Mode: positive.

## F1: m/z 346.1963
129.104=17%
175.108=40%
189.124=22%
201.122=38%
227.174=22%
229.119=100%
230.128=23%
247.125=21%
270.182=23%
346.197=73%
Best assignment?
Likely formula C15H27N3O6 ([M+H]+, ion C15H28N3O6+). Estimated probability 0.95. RT = 109 s.
Assigned peaks: 175.108 C7H15N2O3+ loss of C8H13NO3; 189.124 C8H17N2O3+ loss of C7H11NO3; 201.122 C9H17N2O3+ loss of C6H11NO3; 227.174 C12H23N2O2+ loss of C3H5NO4; 229.119 C10H17N2O4+ loss of C5H11NO2; 230.128 C13H16N3O+ loss of C2H12O5; 270.182 C13H24N3O3+ loss of C2H4O3; 346.197 precursor
Structure candidates for C15H27N3O6 [M+H]+, most likely first: Glu-Val-Val, CC(C)C(NC(=O)C(NC(=O)C(N)CCC(=O)O)C(C)C)C(=O)O, p=5%; Asp-Ile-Val, CCC(C)C(NC(=O)C(N)CC(=O)O)C(=O)NC(C(=O)O)C(C)C, p=5%; Val-Glu-Val, CC(C)C(N)C(=O)NC(CCC(=O)O)C(=O)NC(C(=O)O)C(C)C, p=4%; something else, p=86%

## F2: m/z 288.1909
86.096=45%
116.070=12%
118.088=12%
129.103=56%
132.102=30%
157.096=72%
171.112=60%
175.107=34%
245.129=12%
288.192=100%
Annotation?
Likely formula C13H25N3O4 ([M+H]+, ion C13H26N3O4+). Estimated probability 0.96. RT = 127 s.
Assigned peaks: 86.096 C5H12N+; 116.070 C5H10NO2+ loss of C8H16N2O2; 118.088 C5H12NO2+ loss of C8H14N2O2; 129.103 C6H13N2O+ loss of C7H13NO3; 132.102 C6H14NO2+ loss of C7H12N2O2; 157.096 C7H13N2O2+ loss of C6H13NO2; 171.112 C8H15N2O2+ loss of C5H11NO2; 175.107 C7H15N2O3+ loss of C6H11NO; 288.192 precursor
Structure candidates for C13H25N3O4 [M+H]+, most likely first: Gly-Val-Leu, CC(C)CC(NC(=O)C(NC(=O)CN)C(C)C)C(=O)O, p=16%; Gly-Leu-Val, CC(C)CC(NC(=O)CN)C(=O)NC(C(=O)O)C(C)C, p=11%; Gly-Val-Ile, CCC(C)C(NC(=O)C(NC(=O)CN)C(C)C)C(=O)O, p=9%; Gly-Ile-Val, CCC(C)C(NC(=O)CN)C(=O)NC(C(=O)O)C(C)C, p=7%; something else, p=57%

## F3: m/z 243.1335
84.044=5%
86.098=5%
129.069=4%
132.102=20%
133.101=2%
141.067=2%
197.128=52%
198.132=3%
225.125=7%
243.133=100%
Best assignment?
Likely formula C11H18N2O4 ([M+H]+, ion C11H19N2O4+). Class: Carboxylic acids and derivatives. Estimated probability 0.80. RT = 143 s.
Assigned peaks: 84.044 C4H6NO+ loss of C7H13NO3; 86.098 C5H12N+ loss of C6H7NO4; 129.069 C10H9+ loss of CH10N2O4; 132.102 C6H14NO2+ loss of C5H5NO2; 133.101 C10H13+ loss of CH6N2O4; 197.128 C10H17N2O2+ loss of CH2O2; 225.125 C11H17N2O3+ loss of H2O; 243.133 precursor
Structure candidates for C11H18N2O4 [M+H]+, most likely first: 3-(5-butan-2-yl-3,6-dioxopiperazin-2-yl)propanoic acid, CCC(C)C1NC(=O)C(CCC(=O)O)NC1=O, p=7%; PyroglutamylIsoleucine, CCC(C)C(NC(=O)C1CCC(=O)N1)C(=O)O, p=6%; Pyroglutamylleucine, CC(C)CC(NC(=O)C1CCC(=O)N1)C(=O)O, p=5%; something else, p=82%

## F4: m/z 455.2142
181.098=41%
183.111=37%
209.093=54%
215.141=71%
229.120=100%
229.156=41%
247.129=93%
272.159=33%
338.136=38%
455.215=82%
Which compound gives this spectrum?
Ion formula C20H31N4O8+; adduct and structure open. Estimated probability 0.94. RT = 146 s.
Assigned peaks: 181.098 C9H13N2O2+; 183.111 C9H15N2O2+; 209.093 C10H13N2O3+; 247.129 C10H19N2O5+; 272.159 C12H22N3O4+ loss of C8H9NO4; 338.136 C15H20N3O6+ loss of C5H11NO2; 455.215 precursor

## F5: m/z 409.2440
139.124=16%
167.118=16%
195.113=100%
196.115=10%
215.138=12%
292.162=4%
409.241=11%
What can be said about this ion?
Likely formula C20H32N4O5 ([M+H]+, ion C20H33N4O5+). Class: Carboxylic acids and derivatives. Estimated probability 0.94. RT = 147 s.
Assigned peaks: 139.124 C8H15N2+; 167.118 C9H15N2O+; 195.113 C10H15N2O2+; 215.138 C10H19N2O3+ loss of C10H14N2O2; 292.162 C15H22N3O3+ loss of C5H11NO2
Structure candidates for C20H32N4O5 [M+H]+, most likely first: CC(C)C(NC(=O)C1CCCN1C(=O)C1CCCN1C(=O)C1CCCN1)C(=O)O (in silico), p=7%; CC(C)C(NC(=O)C1CCCN1C(=O)C1CCCN1)C(=O)N1CCCC1C(=O)O (in silico), p=5%; something else, p=88%

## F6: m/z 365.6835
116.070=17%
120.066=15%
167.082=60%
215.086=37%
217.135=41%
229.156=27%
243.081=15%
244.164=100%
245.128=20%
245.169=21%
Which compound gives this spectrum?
Unknown. RT = 175 s

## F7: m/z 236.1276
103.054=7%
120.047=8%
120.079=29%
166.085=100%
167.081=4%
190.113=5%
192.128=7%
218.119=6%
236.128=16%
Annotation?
Ion formula probably C13H18NO3+. Class: Carboxylic acids and derivatives. Estimated probability 0.81. RT = 209 s.
Assigned peaks: 103.054 C8H7+ loss of C5H11NO3; 120.079 C8H10N+ loss of C5H8O3; 166.085 C9H12NO2+ loss of C4H6O; 218.119 C13H16NO2+ loss of H2O; 236.128 precursor
Structure candidates for C13H17NO3 [M+H]+, most likely first: 2-(2-methylpropanoylamino)-3-phenylpropanoic acid, CC(C)C(=O)NC(Cc1ccccc1)C(=O)O, p=29%; Phe-C4:0, CCCC(=O)NC(Cc1ccccc1)C(=O)O, p=16%; something else, p=55%

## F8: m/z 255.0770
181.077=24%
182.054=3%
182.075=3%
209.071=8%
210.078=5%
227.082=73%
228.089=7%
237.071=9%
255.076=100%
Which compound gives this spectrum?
Likely formula C14H10N2O3 ([M+H]+, ion C14H11N2O3+). Estimated probability 0.98. RT = 244 s.
Assigned peaks: 181.077 C12H9N2+ loss of C2H2O3; 209.071 C13H9N2O+ loss of CH2O2; 227.082 C13H11N2O2+ loss of CO; 255.076 precursor
Structure candidates for C14H10N2O3 [M+H]+, most likely first: 9H-Pyrido(3,4-b)indole-3-carboxylic acid, 1-acetyl-, CC(=O)c1nc(C(=O)O)cc2c1[nH]c1ccccc12, p=15%; O=C(O)c1cc2c([nH]c3ccccc32)c(C=CO)n1 (in silico), p=10%; something else, p=75%

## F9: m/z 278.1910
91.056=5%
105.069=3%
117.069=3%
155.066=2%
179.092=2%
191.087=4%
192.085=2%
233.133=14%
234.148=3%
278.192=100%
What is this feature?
Ion formula C20H24N+; adduct and structure open. Estimated probability 0.98. RT = 246 s.
Assigned peaks: 91.056 C7H7+ loss of C13H17N; 105.069 C8H9+ loss of C12H15N; 117.069 C9H9+ loss of C11H15N; 191.087 C15H11+ loss of C5H13N; 233.133 C18H17+ loss of C2H7N; 278.192 precursor

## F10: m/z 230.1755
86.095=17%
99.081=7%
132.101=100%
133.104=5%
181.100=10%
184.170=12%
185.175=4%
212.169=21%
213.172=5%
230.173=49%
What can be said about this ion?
Likely formula C12H23NO3 ([M+H]+, ion C12H24NO3+). Class: Carboxylic acids and derivatives. Estimated probability 0.97. RT = 251 s.
Assigned peaks: 86.095 C5H12N+ loss of C7H12O3; 99.081 C6H11O+ loss of C6H13NO2; 132.101 C6H14NO2+ loss of C6H10O; 184.170 C11H22NO+ loss of CH2O2; 230.173 precursor

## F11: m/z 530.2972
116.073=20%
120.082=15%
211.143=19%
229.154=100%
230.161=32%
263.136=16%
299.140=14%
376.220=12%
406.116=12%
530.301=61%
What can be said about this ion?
Not annotated. RT = 254 s

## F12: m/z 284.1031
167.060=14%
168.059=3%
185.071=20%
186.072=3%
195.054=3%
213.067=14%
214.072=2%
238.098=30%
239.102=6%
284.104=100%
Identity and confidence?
Likely formula C15H13N3O3 ([M+H]+, ion C15H14N3O3+). Estimated probability 0.96. RT = 256 s.
Assigned peaks: 167.060 C11H7N2+ loss of C4H7NO3; 185.071 C11H9N2O+ loss of C4H5NO2; 195.054 C12H7N2O+ loss of C3H7NO2; 213.067 C12H9N2O2+ loss of C3H5NO; 238.098 C14H12N3O+ loss of CH2O2; 284.104 precursor
Structure candidates for C15H13N3O3 [M+H]+, most likely first: 2-(9H-pyrido[3,4-b]indole-3-carbonylamino)propanoic acid, CC(NC(=O)c1cc2c(cn1)[nH]c1ccccc12)C(=O)O, p=29%; CC(NC(=O)c1nccc2c1[nH]c1ccccc12)C(=O)O (in silico), p=15%; something else, p=56%

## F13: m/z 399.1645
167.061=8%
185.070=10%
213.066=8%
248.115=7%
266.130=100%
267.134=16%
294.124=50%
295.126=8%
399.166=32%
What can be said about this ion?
Likely formula C20H22N4O5 ([M+H]+, ion C20H23N4O5+). Estimated probability 0.96. RT = 258 s.
Assigned peaks: 167.061 C11H7N2+; 185.070 C11H9N2O+; 213.066 C12H9N2O2+ loss of C8H14N2O3; 266.130 C16H16N3O+ loss of C4H7NO4; 294.124 C17H16N3O2+ loss of C3H7NO3; 399.166 precursor
Structure candidates for C20H22N4O5 [M+H]+, most likely first: CC(C)C(NC(=O)c1cc2c(cn1)[nH]c1ccccc12)C(=O)NC(CO)C(=O)O (in silico), p=21%; something else, p=79%

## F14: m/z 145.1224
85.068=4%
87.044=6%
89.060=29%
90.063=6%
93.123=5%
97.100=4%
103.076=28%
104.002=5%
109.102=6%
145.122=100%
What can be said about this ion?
Likely formula C8H16O2 ([M+H]+, ion C8H17O2+). Class: Fatty Acyls. Estimated probability 0.96. RT = 276 s.
Assigned peaks: 87.044 C4H7O2+ loss of C4H10; 97.100 C7H13+ loss of CH4O2; 103.076 C5H11O2+ loss of C3H6; 109.102 C8H13+ loss of 2 H2O; 145.122 precursor
Structure candidates for C8H16O2 [M+H]+, most likely first: octanoate, CCCCCCCC(=O)O, p=47%; 6-Methylheptanoic acid, CC(C)CCCCC(=O)O, p=12%; 5-Methylheptanoic acid, CCC(C)CCCC(=O)O, p=4%; something else, p=37%

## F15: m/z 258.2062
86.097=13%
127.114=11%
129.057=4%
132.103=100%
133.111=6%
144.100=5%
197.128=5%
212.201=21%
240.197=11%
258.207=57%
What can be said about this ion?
Likely formula C14H27NO3 ([M+H]+, ion C14H28NO3+). Class: Carboxylic acids and derivatives. Estimated probability 0.94. RT = 299 s.
Assigned peaks: 86.097 C5H12N+ loss of C9H16O3; 132.103 C6H14NO2+ loss of C8H14O; 144.100 C7H14NO2+ loss of C7H14O; 212.201 C13H26NO+ loss of CH2O2; 240.197 C14H26NO2+ loss of H2O; 258.207 precursor
Structure candidates for C14H27NO3 [M+H]+, most likely first: Leu-C8:0, CCCCCCCC(=O)NC(CC(C)C)C(=O)O, p=14%; 3-methyl-2-(octanoylamino)pentanoic acid, CCCCCCCC(=O)NC(C(=O)O)C(C)CC (in silico), p=6%; something else, p=80%

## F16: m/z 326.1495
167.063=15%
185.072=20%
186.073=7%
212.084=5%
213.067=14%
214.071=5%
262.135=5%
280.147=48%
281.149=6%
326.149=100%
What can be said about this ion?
Likely formula C18H19N3O3 ([M+H]+, ion C18H20N3O3+). Estimated probability 0.92. RT = 317 s.
Assigned peaks: 185.072 C11H9N2O+ loss of C7H11NO2; 262.135 C17H16N3+ loss of CH2O2 + H2O; 280.147 C17H18N3O+ loss of CH2O2; 326.149 precursor
Structure candidates for C18H19N3O3 [M+H]+, most likely first: CC(C)CC(NC(=O)c1cc2c(cn1)[nH]c1ccccc12)C(=O)O, p=51%; CCC(C)C(NC(=O)c1cc2c(cn1)[nH]c1ccccc12)C(=O)O, p=7%; something else, p=42%

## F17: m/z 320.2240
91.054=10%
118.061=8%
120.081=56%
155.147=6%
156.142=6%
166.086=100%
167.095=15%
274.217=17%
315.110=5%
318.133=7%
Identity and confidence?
C19H29NO3, [M+H]+: Phe-C10:0 or an isomer (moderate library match). CCCCCCCCCC(=O)NC(Cc1ccccc1)C(=O)O. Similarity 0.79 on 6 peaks. RT = 345 s.
Assigned peaks: 120.081 C8H10N+; 166.086 C9H12NO2+ loss of C10H18O; 274.217 C18H28NO+ loss of CH2O2

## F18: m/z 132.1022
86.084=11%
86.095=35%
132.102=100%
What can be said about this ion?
Likely formula C6H13NO2 ([M+H]+, ion C6H14NO2+). Class: Carboxylic acids and derivatives. Estimated probability 0.92. RT = 391 s.
Assigned peaks: 86.095 C5H12N+ loss of CH2O2; 132.102 precursor
Structure candidates for C6H13NO2 [M+H]+, most likely first: Leucine, CC(C)CC(N)C(=O)O, p=8%; Isoleucine, CCC(C)C(N)C(=O)O, p=8%; N,N-Diethylglycine, CCN(CC)CC(=O)O, p=4%; N-Methylvaline, CNC(C(=O)O)C(C)C, p=3%; something else, p=77%

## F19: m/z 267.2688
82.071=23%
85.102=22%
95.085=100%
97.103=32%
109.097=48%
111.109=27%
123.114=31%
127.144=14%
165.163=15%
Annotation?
Ion formula C18H35O+; adduct and structure open. Estimated probability 0.95. RT = 471 s.
Assigned peaks: 85.102 C6H13+ loss of C12H22O; 95.085 C7H11+ loss of C11H24O; 97.103 C7H13+ loss of C11H22O; 165.163 C12H21+ loss of C6H14O

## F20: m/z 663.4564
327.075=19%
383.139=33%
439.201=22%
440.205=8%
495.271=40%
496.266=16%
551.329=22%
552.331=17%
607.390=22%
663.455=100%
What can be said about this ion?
C42H63O4P, [M+H]+: Tris(2,4-di-tert-butylphenyl)phosphate or an isomer (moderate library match). CC(C)(C)c1ccc(OP(=O)(Oc2ccc(C(C)(C)C)cc2C(C)(C)C)Oc2ccc(C(C)(C)C)cc2C(C)(C)C)c(C(C)(C)C)c1. Belongs to Organic acids and derivatives / Organic phosphoric acids and derivatives. RT = 539 s.
Assigned peaks: 327.075 C18H16O4P+; 383.139 C22H24O4P+; 439.201 C26H32O4P+; 495.271 C30H40O4P+ loss of C12H24; 551.329 C34H48O4P+ loss of C8H16; 607.390 C38H56O4P+ loss of C4H8; 663.455 precursor

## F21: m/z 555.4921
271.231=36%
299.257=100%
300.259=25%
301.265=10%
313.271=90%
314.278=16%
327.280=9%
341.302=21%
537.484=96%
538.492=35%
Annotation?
Likely formula C34H66O5 ([M+H]+, ion C34H67O5+). Class: Glycerolipids. Estimated probability 0.97. RT = 547 s.
Assigned peaks: 299.257 C18H35O3+; 313.271 C19H37O3+; 341.302 C21H41O3+; 537.484 C34H65O4+ loss of H2O

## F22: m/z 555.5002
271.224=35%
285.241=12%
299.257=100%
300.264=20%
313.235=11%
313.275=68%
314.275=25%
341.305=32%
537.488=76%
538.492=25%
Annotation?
Likely formula C34H66O5 ([M+H]+, ion C34H67O5+). Class: Glycerolipids. Estimated probability 0.97. RT = 548 s.
Assigned peaks: 271.224 C16H31O3+; 285.241 C17H33O3+; 299.257 C18H35O3+; 313.235 C18H33O4+; 313.275 C19H37O3+; 341.305 C21H41O3+; 537.488 C34H65O4+ loss of H2O

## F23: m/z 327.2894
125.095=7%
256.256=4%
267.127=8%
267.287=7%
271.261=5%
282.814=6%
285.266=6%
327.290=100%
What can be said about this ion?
Unassigned. RT = 558 s

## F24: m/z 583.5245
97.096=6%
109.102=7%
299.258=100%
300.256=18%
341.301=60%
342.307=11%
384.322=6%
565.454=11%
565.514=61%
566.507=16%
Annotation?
Ion formula probably C36H71O5+. RT = 575 s.
Assigned peaks: 109.102 C8H13+; 299.258 C18H35O3+; 341.301 C21H41O3+; 565.514 C36H69O4+ loss of H2O

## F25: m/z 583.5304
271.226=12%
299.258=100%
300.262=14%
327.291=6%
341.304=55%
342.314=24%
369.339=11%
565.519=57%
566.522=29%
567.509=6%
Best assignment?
Ion formula probably C36H71O5+. RT = 577 s.
Assigned peaks: 271.226 C16H31O3+; 299.258 C18H35O3+; 327.291 C20H39O3+; 341.304 C21H41O3+; 369.339 C23H45O3+; 565.519 C36H69O4+ loss of H2O

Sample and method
Source: Staphylococcus epidermidis
MS platform: maXis
Study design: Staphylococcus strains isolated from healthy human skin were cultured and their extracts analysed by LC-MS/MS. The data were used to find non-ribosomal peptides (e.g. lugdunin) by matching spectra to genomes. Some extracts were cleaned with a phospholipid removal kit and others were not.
Medium: Tryptic Soy Broth
Extract: methanol
Setting: healthy human skin isolate
Material: bacterial culture supernatant extract
Dataset: Staphylococcus healthy skin isolates
